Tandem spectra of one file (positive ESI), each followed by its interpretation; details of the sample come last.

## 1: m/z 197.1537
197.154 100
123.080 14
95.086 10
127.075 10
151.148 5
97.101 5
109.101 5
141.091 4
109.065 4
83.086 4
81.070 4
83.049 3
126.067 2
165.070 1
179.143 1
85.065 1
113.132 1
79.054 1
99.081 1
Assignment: Composition C12H21O2+; not identified further. It comes off at 577 s.
Peak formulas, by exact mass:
197.154 = C12H21O2+ (precursor)
179.143 = C12H19O+ loss of H2O
151.148 = C11H19+ loss of CH2O2
141.091 = C8H13O2+ loss of C4H8
127.075 = C7H11O2+ loss of C5H10
123.080 = C8H11O+ loss of C4H10O
113.132 = C8H17+ loss of C4H4O2
109.101 = C8H13+ loss of C4H8O2
109.065 = C7H9O+ loss of C5H12O
97.101 = C7H13+ loss of C5H8O2
95.086 = C7H11+ loss of C5H10O2
85.065 = C5H9O+ loss of C7H12O
83.086 = C6H11+ loss of C6H10O2
83.049 = C5H7O+ loss of C7H14O
81.070 = C6H9+ loss of C6H12O2
79.054 = C6H7+ loss of C6H14O2

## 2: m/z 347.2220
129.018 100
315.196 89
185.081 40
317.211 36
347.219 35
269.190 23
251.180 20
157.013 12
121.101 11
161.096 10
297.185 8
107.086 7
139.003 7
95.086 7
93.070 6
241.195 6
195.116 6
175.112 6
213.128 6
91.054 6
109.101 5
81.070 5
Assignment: Ion C21H31O4+, likely [M+H]+ of C21H30O4; structure open. It comes off at 577 s.
Peak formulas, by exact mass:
347.219 = C21H31O4+ (precursor)
317.211 = C20H29O3+ loss of CH2O
315.196 = C20H27O3+ loss of CH4O
297.185 = C20H25O2+ loss of CH6O2
269.190 = C19H25O+ loss of C2H6O3
251.180 = C19H23+ loss of C2H8O4
241.195 = C18H25+ loss of C3H6O4
213.128 = C15H17O+ loss of C6H14O3
185.081 = C9H13O4+ loss of C12H18
175.112 = C12H15O+ loss of C9H16O3
161.096 = C11H13O+ loss of C10H18O3
129.018 = C5H5O4+
121.101 = C9H13+
109.101 = C8H13+
107.086 = C8H11+
95.086 = C7H11+
93.070 = C7H9+
91.054 = C7H7+
81.070 = C6H9+

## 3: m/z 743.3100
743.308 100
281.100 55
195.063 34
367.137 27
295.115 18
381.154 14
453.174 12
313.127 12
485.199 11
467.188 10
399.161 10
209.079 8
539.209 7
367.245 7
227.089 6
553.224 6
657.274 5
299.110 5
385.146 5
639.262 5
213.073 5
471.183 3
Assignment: Ion C33H52NaO17+, likely [M+Na]+ of C33H52O17; structure open. Likely class: Carboxylic acids and derivatives. It comes off at 578 s.
Possible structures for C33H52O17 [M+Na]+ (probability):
COC(=O)CC(C)OC(=O)CC(C)OC(=O)CC(C)OC(=O)CC(C)OC(=O)CC(C)OC(=O)CC(C)OC(=O)CC(C)OC(=O)CC(C)O (in silico): 16%
none of these: 84%
Peak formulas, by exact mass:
743.308 = C33H52NaO17+ (precursor)
639.262 = C29H44NaO14+ loss of C4H8O3
553.224 = C25H38NaO12+ loss of C8H14O5
539.209 = C24H36NaO12+
485.199 = C21H34NaO11+
471.183 = C20H32NaO11+
467.188 = C21H32NaO10+
453.174 = C20H30NaO10+
385.146 = C16H26NaO9+
381.154 = C19H25O8+
367.245 = C19H36NaO5+
367.137 = C16H24NaO8+
313.127 = C15H21O7+
299.110 = C12H20NaO7+
295.115 = C13H20NaO6+
281.100 = C12H18NaO6+
227.089 = C9H16NaO5+
213.073 = C8H14NaO5+
209.079 = C9H14NaO4+
195.063 = C8H12NaO4+

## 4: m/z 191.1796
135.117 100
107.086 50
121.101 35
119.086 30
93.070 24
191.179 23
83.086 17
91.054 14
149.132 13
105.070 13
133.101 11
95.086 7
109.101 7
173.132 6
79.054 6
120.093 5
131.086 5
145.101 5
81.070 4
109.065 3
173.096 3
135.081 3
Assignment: Composition C14H23+; not identified further. Possibly formed in the source. It comes off at 578 s.
Peak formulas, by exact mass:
191.179 = C14H23+ (precursor)
149.132 = C11H17+ loss of C3H6
135.117 = C10H15+ loss of C4H8
133.101 = C10H13+ loss of C4H10
121.101 = C9H13+ loss of C5H10
119.086 = C9H11+ loss of C5H12
109.101 = C8H13+ loss of C6H10
107.086 = C8H11+ loss of C6H12
105.070 = C8H9+ loss of C6H14
95.086 = C7H11+ loss of C7H12
93.070 = C7H9+ loss of C7H14
91.054 = C7H7+ loss of C7H16
83.086 = C6H11+ loss of C8H12
79.054 = C6H7+ loss of C8H16

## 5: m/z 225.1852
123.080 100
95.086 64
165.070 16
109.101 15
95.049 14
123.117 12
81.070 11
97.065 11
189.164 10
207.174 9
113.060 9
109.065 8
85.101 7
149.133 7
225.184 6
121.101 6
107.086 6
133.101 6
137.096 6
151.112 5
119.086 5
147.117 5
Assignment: Composition C14H25O2+; not identified further. It comes off at 579 s.
Peak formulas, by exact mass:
225.184 = C14H25O2+ (precursor)
207.174 = C14H23O+ loss of H2O
189.164 = C14H21+ loss of 2 H2O
151.112 = C10H15O+ loss of C4H10O
149.133 = C11H17+ loss of C3H8O2
147.117 = C11H15+ loss of C3H10O2
137.096 = C9H13O+ loss of C5H12O
123.117 = C9H15+ loss of C5H10O2
123.080 = C8H11O+ loss of C6H14O
121.101 = C9H13+ loss of C5H12O2
119.086 = C9H11+ loss of C5H14O2
113.060 = C6H9O2+ loss of C8H16
109.101 = C8H13+ loss of C6H12O2
109.065 = C7H9O+ loss of C7H16O
107.086 = C8H11+ loss of C6H14O2
97.065 = C6H9O+ loss of C8H16O
95.086 = C7H11+ loss of C7H14O2
95.049 = C6H7O+ loss of C8H18O
85.101 = C6H13+ loss of C8H12O2
81.070 = C6H9+ loss of C8H16O2

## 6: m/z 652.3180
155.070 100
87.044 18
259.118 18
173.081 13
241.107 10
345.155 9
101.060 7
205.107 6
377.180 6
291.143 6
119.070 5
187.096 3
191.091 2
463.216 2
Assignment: Ion C29H50NO15+, likely [M+NH4]+ of C29H46O15; structure open. It comes off at 582 s.
Possible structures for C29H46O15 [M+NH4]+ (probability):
COC(=O)CC(C)OC(=O)CC(C)OC(=O)CC(C)OC(=O)CC(C)OC(=O)CC(C)OC(=O)CC(C)OC(=O)CC(C)O (in silico): 15%
none of these: 85%
Peak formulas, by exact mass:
377.180 = C17H29O9+
345.155 = C16H25O8+
291.143 = C13H23O7+
259.118 = C12H19O6+
241.107 = C12H17O5+
205.107 = C9H17O5+
173.081 = C8H13O4+
155.070 = C8H11O3+
119.070 = C5H11O3+
101.060 = C5H9O2+
87.044 = C4H7O2+

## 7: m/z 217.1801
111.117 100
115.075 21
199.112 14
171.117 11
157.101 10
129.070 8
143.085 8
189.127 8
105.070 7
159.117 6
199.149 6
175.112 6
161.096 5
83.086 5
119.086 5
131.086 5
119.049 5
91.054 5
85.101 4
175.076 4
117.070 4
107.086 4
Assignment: Ion C12H25O3+, likely [M+H]+ of C12H24O3; structure open. It comes off at 582 s.
Peak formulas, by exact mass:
119.086 = C9H11+ loss of C3H14O3
115.075 = C6H11O2+ loss of C6H14O
111.117 = C8H15+ loss of C4H10O3
107.086 = C8H11+ loss of C4H14O3
105.070 = C8H9+ loss of C4H16O3
91.054 = C7H7+ loss of C5H18O3
85.101 = C6H13+ loss of C6H12O3
83.086 = C6H11+ loss of C6H14O3

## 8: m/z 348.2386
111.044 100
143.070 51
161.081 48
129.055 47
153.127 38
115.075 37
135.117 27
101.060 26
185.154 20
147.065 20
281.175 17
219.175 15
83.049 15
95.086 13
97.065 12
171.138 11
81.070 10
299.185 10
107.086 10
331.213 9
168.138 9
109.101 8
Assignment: Ion C17H34NO6+, likely [M+NH4]+ of C17H30O6; structure open. It comes off at 583 s.
Peak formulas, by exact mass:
299.185 = C16H27O5+ loss of CH7NO
281.175 = C16H25O4+ loss of CH9NO2
219.175 = C15H23O+ loss of C2H11NO5
185.154 = C11H21O2+ loss of C6H13NO4
171.138 = C10H19O2+ loss of C7H15NO4
168.138 = C10H18NO+ loss of C7H16O5
161.081 = C7H13O4+ loss of C10H21NO2
153.127 = C10H17O+ loss of C7H17NO5
147.065 = C6H11O4+
143.070 = C7H11O3+
135.117 = C10H15+
129.055 = C6H9O3+
115.075 = C6H11O2+
111.044 = C6H7O2+
109.101 = C8H13+
107.086 = C8H11+
101.060 = C5H9O2+
97.065 = C6H9O+
95.086 = C7H11+
83.049 = C5H7O+
81.070 = C6H9+

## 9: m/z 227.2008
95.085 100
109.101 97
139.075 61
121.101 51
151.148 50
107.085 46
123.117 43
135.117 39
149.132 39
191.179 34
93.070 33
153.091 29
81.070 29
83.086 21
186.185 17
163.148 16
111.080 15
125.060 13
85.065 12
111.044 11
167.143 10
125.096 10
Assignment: Ion C14H27O2+, likely [M+H]+ of C14H26O2; structure open. It comes off at 584 s.
Peak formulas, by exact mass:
191.179 = C14H23+ loss of 2 H2O
167.143 = C11H19O+ loss of C3H8O
163.148 = C12H19+ loss of C2H8O2
151.148 = C11H19+ loss of C3H8O2
149.132 = C11H17+ loss of C3H10O2
125.096 = C8H13O+ loss of C6H14O
123.117 = C9H15+ loss of C5H12O2
121.101 = C9H13+ loss of C5H14O2
111.080 = C7H11O+ loss of C7H16O
109.101 = C8H13+ loss of C6H14O2
107.085 = C8H11+ loss of C6H16O2
95.085 = C7H11+ loss of C7H16O2
93.070 = C7H9+ loss of C7H18O2
85.065 = C5H9O+ loss of C9H18O
83.086 = C6H11+ loss of C8H16O2
81.070 = C6H9+ loss of C8H18O2

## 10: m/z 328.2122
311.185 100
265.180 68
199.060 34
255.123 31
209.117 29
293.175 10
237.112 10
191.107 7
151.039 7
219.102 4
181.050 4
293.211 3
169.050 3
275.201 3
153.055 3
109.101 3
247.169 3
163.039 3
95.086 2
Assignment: Ion C17H30NO5+, likely [M+NH4]+ of C17H26O5; structure open. It comes off at 585 s.
Peak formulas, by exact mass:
311.185 = C17H27O5+ loss of NH3
293.175 = C17H25O4+ loss of H2O + NH3
265.180 = C16H25O3+ loss of CH5NO2
255.123 = C13H19O5+ loss of C4H11N
209.117 = C12H17O3+ loss of C5H13NO2
199.060 = C9H11O5+ loss of C8H19N
151.039 = C8H7O3+ loss of C9H23NO2

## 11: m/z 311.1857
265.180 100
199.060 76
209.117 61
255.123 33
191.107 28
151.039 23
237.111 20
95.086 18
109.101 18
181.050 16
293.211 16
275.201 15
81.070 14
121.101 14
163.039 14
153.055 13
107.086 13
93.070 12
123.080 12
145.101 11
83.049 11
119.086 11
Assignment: Tentative composition C17H27O5+. It comes off at 586 s.
Peak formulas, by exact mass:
265.180 = C16H25O3+ loss of CH2O2
255.123 = C13H19O5+ loss of C4H8
209.117 = C12H17O3+ loss of C5H10O2
199.060 = C9H11O5+ loss of C8H16
191.107 = C12H15O2+ loss of C5H12O3
181.050 = C9H9O4+ loss of C8H18O
163.039 = C9H7O3+ loss of C8H20O2
153.055 = C8H9O3+ loss of C9H18O2
151.039 = C8H7O3+ loss of C9H20O2
145.101 = C11H13+ loss of C6H14O5
123.080 = C8H11O+ loss of C9H16O4
121.101 = C9H13+ loss of C8H14O5
119.086 = C9H11+ loss of C8H16O5
109.101 = C8H13+
107.086 = C8H11+
95.086 = C7H11+
93.070 = C7H9+
83.049 = C5H7O+
81.070 = C6H9+

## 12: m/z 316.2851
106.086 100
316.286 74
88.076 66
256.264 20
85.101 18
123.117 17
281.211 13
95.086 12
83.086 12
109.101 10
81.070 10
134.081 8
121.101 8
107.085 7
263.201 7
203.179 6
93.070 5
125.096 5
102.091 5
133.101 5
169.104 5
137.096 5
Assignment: Composition C18H38NO3+; not identified further. It comes off at 586 s.
Peak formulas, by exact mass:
316.286 = C18H38NO3+ (precursor)
256.264 = C16H34NO+ loss of C2H4O2
203.179 = C15H23+ loss of C3H15NO3
137.096 = C9H13O+ loss of C9H25NO2
133.101 = C10H13+ loss of C8H25NO3
125.096 = C8H13O+ loss of C10H25NO2
123.117 = C9H15+ loss of C9H23NO3
121.101 = C9H13+ loss of C9H25NO3
109.101 = C8H13+
107.085 = C8H11+
95.086 = C7H11+
93.070 = C7H9+
85.101 = C6H13+
83.086 = C6H11+
81.070 = C6H9+

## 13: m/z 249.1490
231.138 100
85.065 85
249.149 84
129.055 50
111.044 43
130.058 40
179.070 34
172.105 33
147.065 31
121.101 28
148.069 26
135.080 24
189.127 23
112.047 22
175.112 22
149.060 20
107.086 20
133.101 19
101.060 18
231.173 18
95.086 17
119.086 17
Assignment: Composition C15H21O3+; not identified further. It comes off at 587 s.
Peak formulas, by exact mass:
249.149 = C15H21O3+ (precursor)
231.138 = C15H19O2+ loss of H2O
189.127 = C13H17O+ loss of C2H4O2
179.070 = C10H11O3+ loss of C5H10
175.112 = C12H15O+ loss of C3H6O2
149.060 = C9H9O2+ loss of C6H12O
135.080 = C9H11O+ loss of C6H10O2
133.101 = C10H13+ loss of C5H8O3
129.055 = C6H9O3+ loss of C9H12
121.101 = C9H13+ loss of C6H8O3
119.086 = C9H11+ loss of C6H10O3
111.044 = C6H7O2+ loss of C9H14O
107.086 = C8H11+ loss of C7H10O3
101.060 = C5H9O2+ loss of C10H12O
95.086 = C7H11+ loss of C8H10O3
85.065 = C5H9O+ loss of C10H12O2

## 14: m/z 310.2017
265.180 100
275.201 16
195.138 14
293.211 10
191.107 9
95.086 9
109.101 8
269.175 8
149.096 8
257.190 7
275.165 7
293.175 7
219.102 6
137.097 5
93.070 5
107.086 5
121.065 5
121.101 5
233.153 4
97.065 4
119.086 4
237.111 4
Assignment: Composition C17H28NO4+; not identified further. It comes off at 588 s.
Peak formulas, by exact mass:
293.175 = C17H25O4+ loss of NH3
275.165 = C17H23O3+ loss of H2O + NH3
269.175 = C15H25O4+ loss of C2H3N
265.180 = C16H25O3+ loss of CH3NO
237.111 = C13H17O4+ loss of C4H11N
233.153 = C15H21O2+ loss of C2H7NO2
195.138 = C12H19O2+ loss of C5H9NO2
191.107 = C12H15O2+ loss of C5H13NO2
149.096 = C10H13O+ loss of C7H15NO3
137.097 = C9H13O+ loss of C8H15NO3
121.101 = C9H13+ loss of C8H15NO4
121.065 = C8H9O+ loss of C9H19NO3
119.086 = C9H11+ loss of C8H17NO4
109.101 = C8H13+
107.086 = C8H11+
97.065 = C6H9O+
95.086 = C7H11+
93.070 = C7H9+

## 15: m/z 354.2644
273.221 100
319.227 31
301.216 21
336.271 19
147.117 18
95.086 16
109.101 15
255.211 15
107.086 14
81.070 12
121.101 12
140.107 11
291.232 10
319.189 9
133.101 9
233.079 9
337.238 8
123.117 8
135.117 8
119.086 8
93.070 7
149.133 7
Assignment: Composition C20H36NO4+; not identified further. It comes off at 589 s.
Peak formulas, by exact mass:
337.238 = C20H33O4+ loss of NH3
319.227 = C20H31O3+ loss of H2O + NH3
301.216 = C20H29O2+ loss of 2 H2O + NH3
291.232 = C19H31O2+ loss of CH5NO2
273.221 = C19H29O+ loss of CH7NO3
255.211 = C19H27+ loss of CH9NO4
149.133 = C11H17+
147.117 = C11H15+
135.117 = C10H15+
133.101 = C10H13+
123.117 = C9H15+
121.101 = C9H13+
119.086 = C9H11+
109.101 = C8H13+
107.086 = C8H11+
95.086 = C7H11+
93.070 = C7H9+
81.070 = C6H9+

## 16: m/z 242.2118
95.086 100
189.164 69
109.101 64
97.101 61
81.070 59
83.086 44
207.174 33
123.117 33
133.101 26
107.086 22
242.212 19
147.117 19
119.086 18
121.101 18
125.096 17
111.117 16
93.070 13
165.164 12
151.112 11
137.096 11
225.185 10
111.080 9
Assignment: Composition C14H28NO2+; not identified further. It comes off at 590 s.
Peak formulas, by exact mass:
242.212 = C14H28NO2+ (precursor)
225.185 = C14H25O2+ loss of NH3
207.174 = C14H23O+ loss of H2O + NH3
189.164 = C14H21+ loss of 2 H2O + NH3
165.164 = C12H21+ loss of C2H7NO2
147.117 = C11H15+ loss of C3H13NO2
133.101 = C10H13+ loss of C4H15NO2
125.096 = C8H13O+ loss of C6H15NO
123.117 = C9H15+ loss of C5H13NO2
121.101 = C9H13+ loss of C5H15NO2
119.086 = C9H11+ loss of C5H17NO2
111.117 = C8H15+ loss of C6H13NO2
111.080 = C7H11O+ loss of C7H17NO
109.101 = C8H13+ loss of C6H15NO2
107.086 = C8H11+ loss of C6H17NO2
97.101 = C7H13+ loss of C7H15NO2
95.086 = C7H11+ loss of C7H17NO2
93.070 = C7H9+ loss of C7H19NO2
83.086 = C6H11+ loss of C8H17NO2
81.070 = C6H9+ loss of C8H19NO2

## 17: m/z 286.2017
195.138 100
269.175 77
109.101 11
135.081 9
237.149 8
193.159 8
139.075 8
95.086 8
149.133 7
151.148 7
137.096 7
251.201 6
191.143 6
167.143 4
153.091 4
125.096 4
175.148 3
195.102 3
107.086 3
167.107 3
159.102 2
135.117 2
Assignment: Composition C15H28NO4+; not identified further. It comes off at 590 s.
Peak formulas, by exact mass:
269.175 = C15H25O4+ loss of NH3
237.149 = C14H21O3+ loss of CH7NO
195.138 = C12H19O2+ loss of C3H9NO2
193.159 = C13H21O+ loss of C2H7NO3
191.143 = C13H19O+ loss of C2H9NO3
167.143 = C11H19O+ loss of C4H9NO3
153.091 = C9H13O2+ loss of C6H15NO2
151.148 = C11H19+ loss of C4H9NO4
149.133 = C11H17+ loss of C4H11NO4
139.075 = C8H11O2+ loss of C7H17NO2
137.096 = C9H13O+ loss of C6H15NO3
135.081 = C9H11O+ loss of C6H17NO3
109.101 = C8H13+ loss of C7H15NO4
95.086 = C7H11+ loss of C8H17NO4

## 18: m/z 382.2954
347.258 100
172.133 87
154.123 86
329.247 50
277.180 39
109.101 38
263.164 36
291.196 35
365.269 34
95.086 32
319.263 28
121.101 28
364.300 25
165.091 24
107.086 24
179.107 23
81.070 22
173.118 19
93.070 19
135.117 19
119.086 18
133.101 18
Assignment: Composition C22H40NO4+; not identified further. It comes off at 592 s.
Peak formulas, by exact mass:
365.269 = C22H37O4+ loss of NH3
347.258 = C22H35O3+ loss of H2O + NH3
329.247 = C22H33O2+ loss of 2 H2O + NH3
319.263 = C21H35O2+ loss of CH5NO2
179.107 = C11H15O2+
173.118 = C9H17O3+
172.133 = C9H18NO2+
165.091 = C10H13O2+
154.123 = C9H16NO+
135.117 = C10H15+
133.101 = C10H13+
121.101 = C9H13+
119.086 = C9H11+
109.101 = C8H13+
107.086 = C8H11+
95.086 = C7H11+
93.070 = C7H9+
81.070 = C6H9+

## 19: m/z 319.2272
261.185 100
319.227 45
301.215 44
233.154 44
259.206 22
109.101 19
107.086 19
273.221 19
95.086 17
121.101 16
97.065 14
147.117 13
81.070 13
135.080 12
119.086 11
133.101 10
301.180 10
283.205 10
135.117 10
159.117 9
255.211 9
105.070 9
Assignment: Composition C20H31O3+; not identified further. It comes off at 593 s.
Peak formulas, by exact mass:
319.227 = C20H31O3+ (precursor)
283.205 = C20H27O+ loss of 2 H2O
273.221 = C19H29O+ loss of CH2O2
261.185 = C17H25O2+ loss of C3H6O
259.206 = C18H27O+ loss of C2H4O2
255.211 = C19H27+ loss of CH2O2 + H2O
233.154 = C15H21O2+ loss of C5H10O
159.117 = C12H15+ loss of C8H16O3
147.117 = C11H15+ loss of C9H16O3
135.117 = C10H15+ loss of C10H16O3
135.080 = C9H11O+ loss of C11H20O2
133.101 = C10H13+ loss of C10H18O3
121.101 = C9H13+ loss of C11H18O3
119.086 = C9H11+
109.101 = C8H13+
107.086 = C8H11+
105.070 = C8H9+
97.065 = C6H9O+
95.086 = C7H11+
81.070 = C6H9+

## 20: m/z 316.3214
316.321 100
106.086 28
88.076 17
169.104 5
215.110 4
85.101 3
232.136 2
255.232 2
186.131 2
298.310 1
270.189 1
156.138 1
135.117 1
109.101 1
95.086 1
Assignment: Composition C19H42NO2+; not identified further. It comes off at 594 s.
Peak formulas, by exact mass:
316.321 = C19H42NO2+ (precursor)
298.310 = C19H40NO+ loss of H2O
85.101 = C6H13+

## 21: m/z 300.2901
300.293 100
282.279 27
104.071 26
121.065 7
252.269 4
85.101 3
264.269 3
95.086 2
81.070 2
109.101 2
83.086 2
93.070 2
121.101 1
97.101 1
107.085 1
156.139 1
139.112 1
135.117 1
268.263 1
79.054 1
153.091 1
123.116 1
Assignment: [M+H]+ of C18H37NO2. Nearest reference: SPB 18:1;O2; the fit is partial. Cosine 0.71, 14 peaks. It comes off at 594 s.
Peak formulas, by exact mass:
300.293 = C18H38NO2+ (precursor)
282.279 = C18H36NO+ loss of H2O
264.269 = C18H34N+ loss of 2 H2O
252.269 = C17H34N+ loss of CH4O2
121.101 = C9H13+ loss of C9H25NO2
109.101 = C8H13+ loss of C10H25NO2
107.085 = C8H11+ loss of C10H27NO2
97.101 = C7H13+
95.086 = C7H11+
93.070 = C7H9+
85.101 = C6H13+
83.086 = C6H11+
81.070 = C6H9+
79.054 = C6H7+

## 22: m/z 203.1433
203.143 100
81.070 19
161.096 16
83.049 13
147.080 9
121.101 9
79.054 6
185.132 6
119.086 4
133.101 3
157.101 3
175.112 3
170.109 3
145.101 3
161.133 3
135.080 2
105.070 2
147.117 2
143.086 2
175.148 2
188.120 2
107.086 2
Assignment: Composition C14H19O+; not identified further. It comes off at 594 s.
Peak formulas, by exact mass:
203.143 = C14H19O+ (precursor)
185.132 = C14H17+ loss of H2O
175.148 = C13H19+ loss of CO
175.112 = C12H15O+ loss of C2H4
170.109 = C13H14+•
161.133 = C12H17+ loss of C2H2O
161.096 = C11H13O+ loss of C3H6
157.101 = C12H13+ loss of C2H6O
147.117 = C11H15+ loss of C3H4O
147.080 = C10H11O+ loss of C4H8
145.101 = C11H13+ loss of C3H6O
143.086 = C11H11+ loss of C3H8O
135.080 = C9H11O+ loss of C5H8
133.101 = C10H13+ loss of C4H6O
121.101 = C9H13+ loss of C5H6O
119.086 = C9H11+ loss of C5H8O
107.086 = C8H11+ loss of C6H8O
105.070 = C8H9+ loss of C6H10O
83.049 = C5H7O+ loss of C9H12
81.070 = C6H9+ loss of C8H10O
79.054 = C6H7+ loss of C8H12O

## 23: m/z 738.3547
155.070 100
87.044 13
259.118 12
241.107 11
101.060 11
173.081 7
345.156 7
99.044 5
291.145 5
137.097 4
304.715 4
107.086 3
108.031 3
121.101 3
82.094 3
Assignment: Ion C33H56NO17+, likely [M+NH4]+ of C33H52O17; structure open. It comes off at 596 s.
Possible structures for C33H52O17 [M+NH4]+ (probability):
COC(=O)CC(C)OC(=O)CC(C)OC(=O)CC(C)OC(=O)CC(C)OC(=O)CC(C)OC(=O)CC(C)OC(=O)CC(C)OC(=O)CC(C)O (in silico): 19%
none of these: 81%
Peak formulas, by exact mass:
259.118 = C12H19O6+
241.107 = C12H17O5+
173.081 = C8H13O4+
155.070 = C8H11O3+
101.060 = C5H9O2+
99.044 = C5H7O2+
87.044 = C4H7O2+

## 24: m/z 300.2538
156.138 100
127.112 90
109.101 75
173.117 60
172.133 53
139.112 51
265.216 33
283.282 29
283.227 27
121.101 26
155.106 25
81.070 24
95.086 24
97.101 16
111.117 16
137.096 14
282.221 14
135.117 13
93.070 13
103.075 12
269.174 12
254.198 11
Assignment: Composition C17H34NO3+; not identified further. It comes off at 604 s.
Peak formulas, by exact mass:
283.227 = C17H31O3+ loss of NH3
265.216 = C17H29O2+ loss of H2O + NH3
173.117 = C9H17O3+ loss of C8H17N
172.133 = C9H18NO2+ loss of C8H16O
156.138 = C9H18NO+ loss of C8H16O2
155.106 = C9H15O2+ loss of C8H19NO
139.112 = C9H15O+ loss of C8H19NO2
137.096 = C9H13O+ loss of C8H21NO2
135.117 = C10H15+ loss of C7H19NO3
127.112 = C8H15O+ loss of C9H19NO2
121.101 = C9H13+ loss of C8H21NO3
111.117 = C8H15+ loss of C9H19NO3
109.101 = C8H13+ loss of C9H21NO3
103.075 = C5H11O2+ loss of C12H23NO
97.101 = C7H13+
95.086 = C7H11+
93.070 = C7H9+
81.070 = C6H9+

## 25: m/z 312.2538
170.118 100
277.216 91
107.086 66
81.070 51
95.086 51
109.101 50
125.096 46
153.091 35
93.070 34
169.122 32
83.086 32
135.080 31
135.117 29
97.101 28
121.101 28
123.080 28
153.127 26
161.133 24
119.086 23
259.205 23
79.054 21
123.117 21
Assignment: Composition C18H34NO3+; not identified further. It comes off at 604 s.
Peak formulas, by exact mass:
277.216 = C18H29O2+ loss of H2O + NH3
259.205 = C18H27O+ loss of 2 H2O + NH3
170.118 = C9H16NO2+ loss of C9H18O
169.122 = C10H17O2+ loss of C8H17NO
161.133 = C12H17+ loss of C6H17NO3
153.127 = C10H17O+ loss of C8H17NO2
153.091 = C9H13O2+ loss of C9H21NO
135.117 = C10H15+ loss of C8H19NO3
135.080 = C9H11O+ loss of C9H23NO2
125.096 = C8H13O+ loss of C10H21NO2
123.117 = C9H15+ loss of C9H19NO3
123.080 = C8H11O+ loss of C10H23NO2
121.101 = C9H13+ loss of C9H21NO3
119.086 = C9H11+ loss of C9H23NO3
109.101 = C8H13+
107.086 = C8H11+
97.101 = C7H13+
95.086 = C7H11+
93.070 = C7H9+
83.086 = C6H11+
81.070 = C6H9+
79.054 = C6H7+

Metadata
Source given for the study: environmental samples
Mass spectrometer: Q Exactive
Preparation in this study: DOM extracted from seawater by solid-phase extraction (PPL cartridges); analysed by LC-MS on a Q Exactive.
Run details: method: Q Exactive LC-MS; setting: coral reef; extract: solid-phase extraction (PPL); material: coral reef seawater dissolved organic matter
Title: DOM - Curacao Coral Reef
